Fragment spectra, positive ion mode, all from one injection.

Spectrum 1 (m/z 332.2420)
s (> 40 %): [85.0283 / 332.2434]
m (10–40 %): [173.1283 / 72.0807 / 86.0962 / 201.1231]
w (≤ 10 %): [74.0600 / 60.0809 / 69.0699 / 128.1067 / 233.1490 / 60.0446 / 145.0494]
acylcarnitine; CAR 10:0;O; C17H33NO5; [M+H]+. It comes off at 2.6 min.
Peak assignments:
332.2434: C17H34NO5+ precursor
145.0494: C6H9O4+
128.1067: C7H14NO+
86.0962: C5H12N+
85.0283: C4H5O2+
74.0600: C3H8NO+
72.0807: C4H10N+
69.0699: C5H9+
60.0809: C3H10N+
60.0446: C2H6NO+

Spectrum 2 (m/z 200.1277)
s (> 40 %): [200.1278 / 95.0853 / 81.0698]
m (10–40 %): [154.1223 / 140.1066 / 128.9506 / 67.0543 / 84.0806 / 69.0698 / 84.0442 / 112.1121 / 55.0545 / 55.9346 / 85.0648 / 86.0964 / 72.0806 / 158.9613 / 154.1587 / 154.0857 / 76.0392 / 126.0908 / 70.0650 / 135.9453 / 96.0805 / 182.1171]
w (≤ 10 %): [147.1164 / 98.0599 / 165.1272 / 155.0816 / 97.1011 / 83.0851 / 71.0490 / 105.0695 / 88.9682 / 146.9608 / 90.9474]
Composition C10H18NO3+; not identified further. Estimated probability 0.99. It comes off at 2.6 min.
Peak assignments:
200.1278: C10H18NO3+ precursor
182.1171: C10H16NO2+
154.1223: C9H16NO+
154.0857: C8H12NO2+
140.1066: C8H14NO+
126.0908: C7H12NO+
112.1121: C7H14N+
105.0695: C8H9+
98.0599: C5H8NO+
97.1011: C7H13+
96.0805: C6H10N+
95.0853: C7H11+
86.0964: C5H12N+
85.0648: C5H9O+
84.0806: C5H10N+
84.0442: C4H6NO+
83.0851: C6H11+
81.0698: C6H9+
76.0392: C2H6NO2+
72.0806: C4H10N+
71.0490: C4H7O+
70.0650: C4H8N+
69.0698: C5H9+
67.0543: C5H7+
55.0545: C4H7+

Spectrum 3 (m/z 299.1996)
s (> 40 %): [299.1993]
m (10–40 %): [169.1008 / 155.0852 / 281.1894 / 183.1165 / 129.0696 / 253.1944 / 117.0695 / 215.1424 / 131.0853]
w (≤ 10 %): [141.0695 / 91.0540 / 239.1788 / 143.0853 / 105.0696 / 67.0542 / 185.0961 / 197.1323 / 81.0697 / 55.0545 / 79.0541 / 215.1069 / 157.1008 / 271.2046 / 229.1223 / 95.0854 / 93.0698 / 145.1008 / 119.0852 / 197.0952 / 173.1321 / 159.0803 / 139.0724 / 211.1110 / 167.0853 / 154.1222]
Composition C20H27O2+; not identified further. Estimated probability 1.00. It comes off at 2.6 min.
Peak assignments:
299.1993: C20H27O2+ precursor
281.1894: C20H25O+
271.2046: C19H27O+
253.1944: C19H25+
239.1788: C18H23+
229.1223: C15H17O2+
215.1424: C15H19O+
215.1069: C14H15O2+
211.1110: C15H15O+
197.1323: C15H17+
197.0952: C14H13O+
185.0961: C13H13O+
183.1165: C14H15+
173.1321: C13H17+
169.1008: C13H13+
167.0853: C13H11+
159.0803: C11H11O+
157.1008: C12H13+
155.0852: C12H11+
145.1008: C11H13+
143.0853: C11H11+
141.0695: C11H9+
131.0853: C10H11+
129.0696: C10H9+
119.0852: C9H11+
117.0695: C9H9+
105.0696: C8H9+
95.0854: C7H11+
93.0698: C7H9+
91.0540: C7H7+
81.0697: C6H9+
79.0541: C6H7+
67.0542: C5H7+
55.0545: C4H7+

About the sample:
Species: Mus musculus
Instrument: Q Exactive
Study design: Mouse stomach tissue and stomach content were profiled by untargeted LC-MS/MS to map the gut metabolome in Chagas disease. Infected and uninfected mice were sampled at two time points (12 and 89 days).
Sample: material: stomach tissue; stomach position: left; health: Chagas disease (infected); time: 89 days; method: C8 reverse phase, positive ESI, Q Exactive Plus, ddMS2
Study: Mice GIMap Stomach Positive
MassIVE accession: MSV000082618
